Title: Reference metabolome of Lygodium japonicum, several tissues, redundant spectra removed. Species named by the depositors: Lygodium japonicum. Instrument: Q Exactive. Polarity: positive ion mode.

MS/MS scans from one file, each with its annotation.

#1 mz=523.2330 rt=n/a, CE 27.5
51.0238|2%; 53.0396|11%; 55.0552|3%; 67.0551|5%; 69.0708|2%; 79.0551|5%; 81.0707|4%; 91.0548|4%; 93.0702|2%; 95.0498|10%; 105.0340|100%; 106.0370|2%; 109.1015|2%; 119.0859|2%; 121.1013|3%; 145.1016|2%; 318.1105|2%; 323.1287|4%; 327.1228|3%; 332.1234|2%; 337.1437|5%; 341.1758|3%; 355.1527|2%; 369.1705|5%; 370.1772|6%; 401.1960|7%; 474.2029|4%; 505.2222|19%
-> Ion formula C30H35O8+; adduct and structure open. Class: Tannins.
Assigned peaks: m/z 53.0396 C4H5+ | m/z 67.0551 C5H7+ | m/z 79.0551 C6H7+ | m/z 95.0498 C6H7O+ | m/z 105.0340 C7H5O+ | m/z 323.1287 C20H19O4+ | m/z 337.1437 C21H21O4+ | m/z 369.1705 C22H25O5+ | m/z 401.1960 C23H29O6+ | m/z 505.2222 C30H33O7+

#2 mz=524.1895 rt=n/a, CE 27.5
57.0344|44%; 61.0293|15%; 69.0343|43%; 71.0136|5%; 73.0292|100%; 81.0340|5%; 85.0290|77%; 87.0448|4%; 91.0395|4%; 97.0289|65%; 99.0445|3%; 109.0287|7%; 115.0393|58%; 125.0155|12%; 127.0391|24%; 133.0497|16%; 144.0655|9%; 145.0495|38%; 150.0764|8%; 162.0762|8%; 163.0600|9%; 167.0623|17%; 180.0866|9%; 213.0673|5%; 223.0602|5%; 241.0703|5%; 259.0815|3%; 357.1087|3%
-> Ion C22H35ClNO11+, likely [M+NH4]+ of C22H31ClO11; structure open.
Assigned peaks: m/z 57.0344 C3H5O+ | m/z 61.0293 C2H5O2+ | m/z 69.0343 C4H5O+ | m/z 71.0136 C3H3O2+ | m/z 73.0292 C3H5O2+ | m/z 81.0340 C5H5O+ | m/z 85.0290 C4H5O2+ | m/z 87.0448 C4H7O2+ | m/z 97.0289 C5H5O2+ | m/z 109.0287 C6H5O2+ | m/z 115.0393 C5H7O3+ | m/z 125.0155 C7H6Cl+ | m/z 127.0391 C6H7O3+ | m/z 133.0497 C5H9O4+ | m/z 145.0495 C6H9O4+ | m/z 150.0764 C5H12NO4+ | m/z 162.0762 C6H12NO4+ | m/z 163.0600 C6H11O5+ | m/z 167.0623 C10H12Cl+ | m/z 180.0866 C6H14NO5+ | m/z 213.0673 C11H14ClO2+ | m/z 223.0602 C11H11O5+ | m/z 241.0703 C11H13O6+

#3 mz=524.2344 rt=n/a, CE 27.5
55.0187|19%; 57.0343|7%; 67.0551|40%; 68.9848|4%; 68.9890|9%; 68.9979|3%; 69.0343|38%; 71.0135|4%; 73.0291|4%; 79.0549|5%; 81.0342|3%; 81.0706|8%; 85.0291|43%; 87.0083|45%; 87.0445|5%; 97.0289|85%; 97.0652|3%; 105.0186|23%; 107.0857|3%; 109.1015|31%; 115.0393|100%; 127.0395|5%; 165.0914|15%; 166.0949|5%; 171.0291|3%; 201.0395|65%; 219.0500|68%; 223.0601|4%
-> Ion C22H38NO13+, likely [M+NH4]+ of C22H34O13; structure open.
Assigned peaks: m/z 55.0187 C3H3O+ | m/z 57.0343 C3H5O+ | m/z 67.0551 C5H7+ | m/z 69.0343 C4H5O+ | m/z 73.0291 C3H5O2+ | m/z 79.0549 C6H7+ | m/z 81.0706 C6H9+ | m/z 85.0291 C4H5O2+ | m/z 87.0083 C3H3O3+ | m/z 87.0445 C4H7O2+ | m/z 97.0289 C5H5O2+ | m/z 105.0186 C3H5O4+ | m/z 109.1015 C8H13+ | m/z 115.0393 C5H7O3+ | m/z 127.0395 C6H7O3+ | m/z 165.0914 C10H13O2+ | m/z 201.0395 C8H9O6+ | m/z 219.0500 C8H11O7+

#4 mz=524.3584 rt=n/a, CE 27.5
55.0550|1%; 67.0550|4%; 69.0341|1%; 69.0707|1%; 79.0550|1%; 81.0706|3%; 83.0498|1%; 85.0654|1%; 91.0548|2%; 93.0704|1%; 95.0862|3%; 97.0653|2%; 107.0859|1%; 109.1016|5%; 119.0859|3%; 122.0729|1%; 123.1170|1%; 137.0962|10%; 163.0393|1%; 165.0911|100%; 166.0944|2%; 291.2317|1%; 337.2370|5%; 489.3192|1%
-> Ion C29H50NO7+, likely [M+NH4]+ of C29H46O7; structure open. Class: Prenol lipids.
Assigned peaks: m/z 109.1016 C8H13+ | m/z 137.0962 C9H13O+ | m/z 165.0911 C10H13O2+

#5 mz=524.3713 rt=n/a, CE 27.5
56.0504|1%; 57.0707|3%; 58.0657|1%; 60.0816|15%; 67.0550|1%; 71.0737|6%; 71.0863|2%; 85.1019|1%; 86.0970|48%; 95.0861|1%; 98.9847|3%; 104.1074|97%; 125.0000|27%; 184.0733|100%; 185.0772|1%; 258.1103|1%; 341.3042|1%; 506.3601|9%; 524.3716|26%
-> LPC 18:0, C26H54NO7P, [M+H]+; lysophosphatidylcholine by its class-specific fragments.
Assigned peaks: m/z 60.0816 C3H10N+ | m/z 86.0970 C5H12N+ | m/z 104.1074 C5H14NO+ | m/z 125.0000 C2H6O4P+ | m/z 184.0733 C5H15NO4P+ | m/z 506.3601 C26H53NO6P+ | m/z 524.3716 C26H55NO7P+ precursor

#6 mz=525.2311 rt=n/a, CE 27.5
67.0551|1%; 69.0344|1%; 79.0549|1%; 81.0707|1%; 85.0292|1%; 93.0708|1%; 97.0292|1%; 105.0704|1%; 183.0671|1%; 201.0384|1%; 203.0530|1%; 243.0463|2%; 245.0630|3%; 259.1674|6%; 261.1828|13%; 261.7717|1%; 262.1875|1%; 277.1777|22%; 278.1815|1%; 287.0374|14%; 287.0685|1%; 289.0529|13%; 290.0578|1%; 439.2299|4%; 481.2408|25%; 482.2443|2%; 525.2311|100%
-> Ion C24H38NaO11+, likely [M+Na]+ of C24H38O11; structure open.
Assigned peaks: m/z 105.0704 C8H9+ | m/z 203.0530 C6H12NaO6+ | m/z 245.0630 C8H14NaO7+ | m/z 259.1674 C15H24NaO2+ | m/z 261.1828 C15H26NaO2+ | m/z 277.1777 C15H26NaO3+ | m/z 287.0374 C9H12NaO9+ | m/z 289.0529 C9H14NaO9+ | m/z 439.2299 C21H36NaO8+ | m/z 481.2408 C23H38NaO9+ | m/z 525.2311 C24H38NaO11+ precursor

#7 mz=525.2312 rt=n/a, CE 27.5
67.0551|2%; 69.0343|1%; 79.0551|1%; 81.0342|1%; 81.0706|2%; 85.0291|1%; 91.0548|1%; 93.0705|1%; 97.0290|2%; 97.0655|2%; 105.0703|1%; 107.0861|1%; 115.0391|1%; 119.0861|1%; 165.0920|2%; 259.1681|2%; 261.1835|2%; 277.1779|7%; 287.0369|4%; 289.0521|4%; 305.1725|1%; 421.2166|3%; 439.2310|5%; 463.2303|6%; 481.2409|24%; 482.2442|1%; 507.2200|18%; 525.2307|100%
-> Ion C24H38NaO11+, likely [M+Na]+ of C24H38O11; structure open.
Assigned peaks: m/z 67.0551 C5H7+ | m/z 69.0343 C4H5O+ | m/z 79.0551 C6H7+ | m/z 81.0342 C5H5O+ | m/z 81.0706 C6H9+ | m/z 85.0291 C4H5O2+ | m/z 91.0548 C7H7+ | m/z 97.0290 C5H5O2+ | m/z 97.0655 C6H9O+ | m/z 107.0861 C8H11+ | m/z 119.0861 C9H11+ | m/z 165.0920 C10H13O2+ | m/z 259.1681 C15H24NaO2+ | m/z 261.1835 C15H26NaO2+ | m/z 277.1779 C15H26NaO3+ | m/z 305.1725 C16H26NaO4+ | m/z 439.2310 C21H36NaO8+ | m/z 463.2303 C23H36NaO8+ | m/z 481.2409 C23H38NaO9+ | m/z 507.2200 C24H36NaO10+ | m/z 525.2307 C24H38NaO11+ precursor

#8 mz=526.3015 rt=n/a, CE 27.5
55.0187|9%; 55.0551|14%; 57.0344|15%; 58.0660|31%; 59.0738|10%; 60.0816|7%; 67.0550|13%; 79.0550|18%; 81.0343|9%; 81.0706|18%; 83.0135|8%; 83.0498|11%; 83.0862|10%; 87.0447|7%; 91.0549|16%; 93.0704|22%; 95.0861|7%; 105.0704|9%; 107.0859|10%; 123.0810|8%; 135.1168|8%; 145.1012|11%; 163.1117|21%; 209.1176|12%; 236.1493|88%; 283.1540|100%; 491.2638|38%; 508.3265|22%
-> Ion formula C27H44NO9+; adduct and structure open.
Assigned peaks: m/z 55.0187 C3H3O+ | m/z 55.0551 C4H7+ | m/z 57.0344 C3H5O+ | m/z 67.0550 C5H7+ | m/z 79.0550 C6H7+ | m/z 81.0343 C5H5O+ | m/z 81.0706 C6H9+ | m/z 83.0135 C4H3O2+ | m/z 83.0498 C5H7O+ | m/z 83.0862 C6H11+ | m/z 87.0447 C4H7O2+ | m/z 91.0549 C7H7+ | m/z 93.0704 C7H9+ | m/z 95.0861 C7H11+ | m/z 105.0704 C8H9+ | m/z 107.0859 C8H11+ | m/z 123.0810 C8H11O+ | m/z 135.1168 C10H15+ | m/z 145.1012 C11H13+ | m/z 163.1117 C11H15O+ | m/z 209.1176 C12H17O3+ | m/z 236.1493 C10H22NO5+ | m/z 283.1540 C15H23O5+ | m/z 491.2638 C27H39O8+

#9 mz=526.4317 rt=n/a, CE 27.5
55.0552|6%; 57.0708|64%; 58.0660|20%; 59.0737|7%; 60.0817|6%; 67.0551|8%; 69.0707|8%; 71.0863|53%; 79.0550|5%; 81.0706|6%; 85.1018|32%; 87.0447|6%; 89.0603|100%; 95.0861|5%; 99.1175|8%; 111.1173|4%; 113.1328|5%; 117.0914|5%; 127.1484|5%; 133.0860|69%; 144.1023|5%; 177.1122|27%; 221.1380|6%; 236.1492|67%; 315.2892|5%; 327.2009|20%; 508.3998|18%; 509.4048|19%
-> Ion formula C27H60NO8+; adduct and structure open. Class: Organooxygen compounds.
Assigned peaks: m/z 55.0552 C4H7+ | m/z 57.0708 C4H9+ | m/z 67.0551 C5H7+ | m/z 69.0707 C5H9+ | m/z 71.0863 C5H11+ | m/z 79.0550 C6H7+ | m/z 81.0706 C6H9+ | m/z 85.1018 C6H13+ | m/z 87.0447 C4H7O2+ | m/z 95.0861 C7H11+ | m/z 99.1175 C7H15+ | m/z 111.1173 C8H15+ | m/z 113.1328 C8H17+ | m/z 117.0914 C6H13O2+ | m/z 127.1484 C9H19+ | m/z 236.1492 C10H22NO5+ | m/z 509.4048 C27H57O8+

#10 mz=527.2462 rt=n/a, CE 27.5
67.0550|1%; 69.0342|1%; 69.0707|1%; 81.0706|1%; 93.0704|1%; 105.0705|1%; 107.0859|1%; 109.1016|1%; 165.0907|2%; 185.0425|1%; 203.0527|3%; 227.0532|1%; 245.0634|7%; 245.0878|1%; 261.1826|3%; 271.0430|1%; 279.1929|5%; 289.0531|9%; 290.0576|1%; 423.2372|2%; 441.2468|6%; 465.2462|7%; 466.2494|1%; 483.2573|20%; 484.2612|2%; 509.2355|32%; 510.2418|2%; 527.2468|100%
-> Ion C24H40NaO11+, likely [M+Na]+ of C24H40O11; structure open.
Assigned peaks: m/z 81.0706 C6H9+ | m/z 165.0907 C10H13O2+ | m/z 203.0527 C6H12NaO6+ | m/z 245.0634 C8H14NaO7+ | m/z 261.1826 C15H26NaO2+ | m/z 279.1929 C15H28NaO3+ | m/z 289.0531 C9H14NaO9+ | m/z 423.2372 C21H36NaO7+ | m/z 441.2468 C21H38NaO8+ | m/z 465.2462 C23H38NaO8+ | m/z 483.2573 C23H40NaO9+ | m/z 509.2355 C24H38NaO10+ | m/z 527.2468 C24H40NaO11+ precursor

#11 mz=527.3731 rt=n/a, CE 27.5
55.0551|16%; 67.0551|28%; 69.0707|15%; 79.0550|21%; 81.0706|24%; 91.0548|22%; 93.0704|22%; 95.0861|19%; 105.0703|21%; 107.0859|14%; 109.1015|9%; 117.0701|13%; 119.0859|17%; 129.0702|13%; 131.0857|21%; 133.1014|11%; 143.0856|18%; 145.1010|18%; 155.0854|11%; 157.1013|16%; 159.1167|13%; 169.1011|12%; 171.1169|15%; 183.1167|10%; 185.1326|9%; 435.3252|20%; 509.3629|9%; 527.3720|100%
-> Ion formula C33H51O5+; adduct and structure open.
Assigned peaks: m/z 55.0551 C4H7+ | m/z 67.0551 C5H7+ | m/z 69.0707 C5H9+ | m/z 79.0550 C6H7+ | m/z 81.0706 C6H9+ | m/z 91.0548 C7H7+ | m/z 93.0704 C7H9+ | m/z 95.0861 C7H11+ | m/z 105.0703 C8H9+ | m/z 107.0859 C8H11+ | m/z 109.1015 C8H13+ | m/z 117.0701 C9H9+ | m/z 119.0859 C9H11+ | m/z 129.0702 C10H9+ | m/z 131.0857 C10H11+ | m/z 133.1014 C10H13+ | m/z 143.0856 C11H11+ | m/z 145.1010 C11H13+ | m/z 155.0854 C12H11+ | m/z 157.1013 C12H13+ | m/z 159.1167 C12H15+ | m/z 169.1011 C13H13+ | m/z 171.1169 C13H15+ | m/z 183.1167 C14H15+ | m/z 185.1326 C14H17+ | m/z 509.3629 C33H49O4+ | m/z 527.3720 C33H51O5+ precursor

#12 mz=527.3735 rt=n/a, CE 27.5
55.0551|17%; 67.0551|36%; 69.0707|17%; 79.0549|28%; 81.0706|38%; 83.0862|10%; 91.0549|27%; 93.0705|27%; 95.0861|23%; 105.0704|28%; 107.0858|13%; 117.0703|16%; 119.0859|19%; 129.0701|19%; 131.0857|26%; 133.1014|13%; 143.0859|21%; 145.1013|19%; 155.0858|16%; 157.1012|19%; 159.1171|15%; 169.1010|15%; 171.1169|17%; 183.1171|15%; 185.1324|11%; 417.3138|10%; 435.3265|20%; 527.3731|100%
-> Ion formula C33H51O5+; adduct and structure open.
Assigned peaks: m/z 55.0551 C4H7+ | m/z 67.0551 C5H7+ | m/z 69.0707 C5H9+ | m/z 79.0549 C6H7+ | m/z 81.0706 C6H9+ | m/z 83.0862 C6H11+ | m/z 91.0549 C7H7+ | m/z 93.0705 C7H9+ | m/z 95.0861 C7H11+ | m/z 105.0704 C8H9+ | m/z 107.0858 C8H11+ | m/z 117.0703 C9H9+ | m/z 119.0859 C9H11+ | m/z 129.0701 C10H9+ | m/z 131.0857 C10H11+ | m/z 133.1014 C10H13+ | m/z 143.0859 C11H11+ | m/z 145.1013 C11H13+ | m/z 155.0858 C12H11+ | m/z 157.1012 C12H13+ | m/z 159.1171 C12H15+ | m/z 169.1010 C13H13+ | m/z 171.1169 C13H15+ | m/z 183.1171 C14H15+ | m/z 185.1324 C14H17+ | m/z 435.3265 C30H43O2+ | m/z 527.3731 C33H51O5+ precursor

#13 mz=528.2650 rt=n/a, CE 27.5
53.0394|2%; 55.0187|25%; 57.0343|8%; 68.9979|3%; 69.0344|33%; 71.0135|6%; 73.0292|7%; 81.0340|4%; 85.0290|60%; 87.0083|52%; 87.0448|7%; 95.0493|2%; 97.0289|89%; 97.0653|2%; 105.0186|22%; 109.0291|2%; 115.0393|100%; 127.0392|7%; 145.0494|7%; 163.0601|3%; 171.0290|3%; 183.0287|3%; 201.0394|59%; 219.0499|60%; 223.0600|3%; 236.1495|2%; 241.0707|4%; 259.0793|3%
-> Ion C22H42NO13+, likely [M+NH4]+ of C22H38O13; structure open.
Assigned peaks: m/z 55.0187 C3H3O+ | m/z 57.0343 C3H5O+ | m/z 69.0344 C4H5O+ | m/z 71.0135 C3H3O2+ | m/z 73.0292 C3H5O2+ | m/z 85.0290 C4H5O2+ | m/z 87.0083 C3H3O3+ | m/z 87.0448 C4H7O2+ | m/z 97.0289 C5H5O2+ | m/z 105.0186 C3H5O4+ | m/z 115.0393 C5H7O3+ | m/z 127.0392 C6H7O3+ | m/z 145.0494 C6H9O4+ | m/z 201.0394 C8H9O6+ | m/z 219.0499 C8H11O7+

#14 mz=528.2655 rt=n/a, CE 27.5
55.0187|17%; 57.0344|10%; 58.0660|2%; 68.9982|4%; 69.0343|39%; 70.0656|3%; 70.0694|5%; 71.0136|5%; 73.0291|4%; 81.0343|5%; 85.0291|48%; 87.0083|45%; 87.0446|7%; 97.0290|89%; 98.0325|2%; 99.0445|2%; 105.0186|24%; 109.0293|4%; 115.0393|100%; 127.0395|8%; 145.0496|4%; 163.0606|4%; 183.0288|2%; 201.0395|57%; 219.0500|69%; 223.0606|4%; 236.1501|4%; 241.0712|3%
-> Ion C22H42NO13+, likely [M+NH4]+ of C22H38O13; structure open.
Assigned peaks: m/z 55.0187 C3H3O+ | m/z 57.0344 C3H5O+ | m/z 69.0343 C4H5O+ | m/z 71.0136 C3H3O2+ | m/z 73.0291 C3H5O2+ | m/z 81.0343 C5H5O+ | m/z 85.0291 C4H5O2+ | m/z 87.0083 C3H3O3+ | m/z 87.0446 C4H7O2+ | m/z 97.0290 C5H5O2+ | m/z 105.0186 C3H5O4+ | m/z 115.0393 C5H7O3+ | m/z 127.0395 C6H7O3+ | m/z 145.0496 C6H9O4+ | m/z 201.0395 C8H9O6+ | m/z 219.0500 C8H11O7+

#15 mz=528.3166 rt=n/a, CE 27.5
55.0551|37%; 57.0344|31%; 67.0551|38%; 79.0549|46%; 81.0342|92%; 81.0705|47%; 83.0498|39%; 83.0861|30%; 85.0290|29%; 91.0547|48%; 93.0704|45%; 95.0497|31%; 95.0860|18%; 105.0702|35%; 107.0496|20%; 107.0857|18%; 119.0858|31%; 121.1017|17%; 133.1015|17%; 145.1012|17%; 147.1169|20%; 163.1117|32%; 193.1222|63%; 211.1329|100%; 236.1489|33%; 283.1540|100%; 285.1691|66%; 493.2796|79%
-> Ion C27H46NO9+, likely [M+NH4]+ of C27H42O9; structure open.
Assigned peaks: m/z 55.0551 C4H7+ | m/z 57.0344 C3H5O+ | m/z 67.0551 C5H7+ | m/z 79.0549 C6H7+ | m/z 81.0342 C5H5O+ | m/z 81.0705 C6H9+ | m/z 83.0498 C5H7O+ | m/z 83.0861 C6H11+ | m/z 85.0290 C4H5O2+ | m/z 91.0547 C7H7+ | m/z 93.0704 C7H9+ | m/z 95.0497 C6H7O+ | m/z 95.0860 C7H11+ | m/z 105.0702 C8H9+ | m/z 107.0496 C7H7O+ | m/z 107.0857 C8H11+ | m/z 119.0858 C9H11+ | m/z 121.1017 C9H13+ | m/z 133.1015 C10H13+ | m/z 145.1012 C11H13+ | m/z 147.1169 C11H15+ | m/z 163.1117 C11H15O+ | m/z 193.1222 C12H17O2+ | m/z 211.1329 C12H19O3+ | m/z 283.1540 C15H23O5+ | m/z 493.2796 C27H41O8+

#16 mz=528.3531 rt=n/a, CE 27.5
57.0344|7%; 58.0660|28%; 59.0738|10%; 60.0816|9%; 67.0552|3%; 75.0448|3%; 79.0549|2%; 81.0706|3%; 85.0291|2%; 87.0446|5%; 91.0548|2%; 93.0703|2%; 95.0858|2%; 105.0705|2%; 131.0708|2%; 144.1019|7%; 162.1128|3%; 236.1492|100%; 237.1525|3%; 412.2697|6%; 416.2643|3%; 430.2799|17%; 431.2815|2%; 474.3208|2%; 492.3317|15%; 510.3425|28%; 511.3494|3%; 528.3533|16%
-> Ion C28H50NO8+, likely [M+H]+ of C28H49NO8; structure open.
Assigned peaks: m/z 57.0344 C3H5O+ | m/z 58.0660 C3H8N+ | m/z 60.0816 C3H10N+ | m/z 87.0446 C4H7O2+ | m/z 144.1019 C7H14NO2+ | m/z 236.1492 C10H22NO5+ | m/z 412.2697 C22H38NO6+ | m/z 430.2799 C22H40NO7+ | m/z 492.3317 C28H46NO6+ | m/z 510.3425 C28H48NO7+ | m/z 528.3533 C28H50NO8+ precursor

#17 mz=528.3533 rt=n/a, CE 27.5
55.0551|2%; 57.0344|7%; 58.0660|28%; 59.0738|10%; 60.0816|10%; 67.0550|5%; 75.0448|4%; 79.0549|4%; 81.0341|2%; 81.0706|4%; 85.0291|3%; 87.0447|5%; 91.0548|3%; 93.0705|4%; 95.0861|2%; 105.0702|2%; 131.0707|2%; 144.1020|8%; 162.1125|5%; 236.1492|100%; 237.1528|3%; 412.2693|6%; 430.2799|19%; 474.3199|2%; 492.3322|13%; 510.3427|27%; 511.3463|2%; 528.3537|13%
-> Ion C28H50NO8+, likely [M+H]+ of C28H49NO8; structure open.
Assigned peaks: m/z 57.0344 C3H5O+ | m/z 58.0660 C3H8N+ | m/z 60.0816 C3H10N+ | m/z 67.0550 C5H7+ | m/z 87.0447 C4H7O2+ | m/z 144.1020 C7H14NO2+ | m/z 162.1125 C7H16NO3+ | m/z 236.1492 C10H22NO5+ | m/z 412.2693 C22H38NO6+ | m/z 430.2799 C22H40NO7+ | m/z 492.3322 C28H46NO6+ | m/z 510.3427 C28H48NO7+ | m/z 528.3537 C28H50NO8+ precursor

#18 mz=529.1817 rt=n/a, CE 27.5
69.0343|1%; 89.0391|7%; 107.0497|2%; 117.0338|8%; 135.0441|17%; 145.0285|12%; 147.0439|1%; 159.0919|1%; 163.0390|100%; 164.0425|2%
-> No confident match or formula.

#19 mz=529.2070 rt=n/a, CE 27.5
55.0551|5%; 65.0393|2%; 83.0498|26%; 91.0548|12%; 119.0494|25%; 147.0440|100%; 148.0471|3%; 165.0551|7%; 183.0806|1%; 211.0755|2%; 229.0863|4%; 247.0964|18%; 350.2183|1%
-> Ion formula probably C28H33O10+.
Assigned peaks: m/z 55.0551 C4H7+ | m/z 83.0498 C5H7O+ | m/z 91.0548 C7H7+ | m/z 119.0494 C8H7O+ | m/z 147.0440 C9H7O2+ | m/z 165.0551 C9H9O3+ | m/z 247.0964 C14H15O4+

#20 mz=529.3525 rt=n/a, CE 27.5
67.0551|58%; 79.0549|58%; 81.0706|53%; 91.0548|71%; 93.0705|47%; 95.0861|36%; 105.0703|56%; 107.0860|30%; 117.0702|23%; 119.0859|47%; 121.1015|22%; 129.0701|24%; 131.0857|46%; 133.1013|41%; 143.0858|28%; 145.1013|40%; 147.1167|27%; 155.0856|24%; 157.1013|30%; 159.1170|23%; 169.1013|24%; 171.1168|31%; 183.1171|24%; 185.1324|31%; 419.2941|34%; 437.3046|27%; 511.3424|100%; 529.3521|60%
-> Ion formula C32H49O6+; adduct and structure open.
Assigned peaks: m/z 67.0551 C5H7+ | m/z 79.0549 C6H7+ | m/z 81.0706 C6H9+ | m/z 91.0548 C7H7+ | m/z 93.0705 C7H9+ | m/z 95.0861 C7H11+ | m/z 105.0703 C8H9+ | m/z 107.0860 C8H11+ | m/z 117.0702 C9H9+ | m/z 119.0859 C9H11+ | m/z 121.1015 C9H13+ | m/z 129.0701 C10H9+ | m/z 131.0857 C10H11+ | m/z 133.1013 C10H13+ | m/z 143.0858 C11H11+ | m/z 145.1013 C11H13+ | m/z 147.1167 C11H15+ | m/z 155.0856 C12H11+ | m/z 157.1013 C12H13+ | m/z 159.1170 C12H15+ | m/z 169.1013 C13H13+ | m/z 171.1168 C13H15+ | m/z 183.1171 C14H15+ | m/z 185.1324 C14H17+ | m/z 511.3424 C32H47O5+ | m/z 529.3521 C32H49O6+ precursor

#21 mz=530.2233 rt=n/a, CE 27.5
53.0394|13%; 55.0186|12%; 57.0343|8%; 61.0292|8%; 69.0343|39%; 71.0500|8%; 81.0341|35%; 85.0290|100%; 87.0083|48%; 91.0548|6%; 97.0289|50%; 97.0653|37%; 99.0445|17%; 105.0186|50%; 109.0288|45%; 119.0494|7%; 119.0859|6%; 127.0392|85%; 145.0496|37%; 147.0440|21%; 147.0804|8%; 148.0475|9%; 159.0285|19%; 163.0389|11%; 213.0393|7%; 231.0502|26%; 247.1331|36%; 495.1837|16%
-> Ion C24H36NO12+, likely [M+NH4]+ of C24H32O12; structure open.
Assigned peaks: m/z 53.0394 C4H5+ | m/z 55.0186 C3H3O+ | m/z 57.0343 C3H5O+ | m/z 61.0292 C2H5O2+ | m/z 69.0343 C4H5O+ | m/z 71.0500 C4H7O+ | m/z 81.0341 C5H5O+ | m/z 85.0290 C4H5O2+ | m/z 87.0083 C3H3O3+ | m/z 91.0548 C7H7+ | m/z 97.0289 C5H5O2+ | m/z 97.0653 C6H9O+ | m/z 99.0445 C5H7O2+ | m/z 105.0186 C3H5O4+ | m/z 109.0288 C6H5O2+ | m/z 119.0494 C8H7O+ | m/z 119.0859 C9H11+ | m/z 127.0392 C6H7O3+ | m/z 145.0496 C6H9O4+ | m/z 147.0440 C9H7O2+ | m/z 147.0804 C10H11O+ | m/z 159.0285 C6H7O5+ | m/z 163.0389 C9H7O3+ | m/z 213.0393 C9H9O6+ | m/z 231.0502 C9H11O7+ | m/z 247.1331 C15H19O3+

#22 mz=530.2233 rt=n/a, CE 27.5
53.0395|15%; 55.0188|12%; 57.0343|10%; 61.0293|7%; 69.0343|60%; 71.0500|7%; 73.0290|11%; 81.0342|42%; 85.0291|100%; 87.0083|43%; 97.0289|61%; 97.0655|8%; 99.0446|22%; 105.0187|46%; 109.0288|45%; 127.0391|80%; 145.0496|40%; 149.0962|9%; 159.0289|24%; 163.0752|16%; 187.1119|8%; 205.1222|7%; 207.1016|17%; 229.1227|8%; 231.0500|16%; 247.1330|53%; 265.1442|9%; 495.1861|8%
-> Ion C24H36NO12+, likely [M+NH4]+ of C24H32O12; structure open.
Assigned peaks: m/z 53.0395 C4H5+ | m/z 55.0188 C3H3O+ | m/z 57.0343 C3H5O+ | m/z 61.0293 C2H5O2+ | m/z 69.0343 C4H5O+ | m/z 71.0500 C4H7O+ | m/z 73.0290 C3H5O2+ | m/z 81.0342 C5H5O+ | m/z 85.0291 C4H5O2+ | m/z 87.0083 C3H3O3+ | m/z 97.0289 C5H5O2+ | m/z 97.0655 C6H9O+ | m/z 99.0446 C5H7O2+ | m/z 105.0187 C3H5O4+ | m/z 109.0288 C6H5O2+ | m/z 127.0391 C6H7O3+ | m/z 145.0496 C6H9O4+ | m/z 149.0962 C10H13O+ | m/z 159.0289 C6H7O5+ | m/z 163.0752 C10H11O2+ | m/z 187.1119 C13H15O+ | m/z 205.1222 C13H17O2+ | m/z 207.1016 C12H15O3+ | m/z 229.1227 C15H17O2+ | m/z 231.0500 C9H11O7+ | m/z 247.1330 C15H19O3+ | m/z 265.1442 C15H21O4+ | m/z 495.1861 C24H31O11+
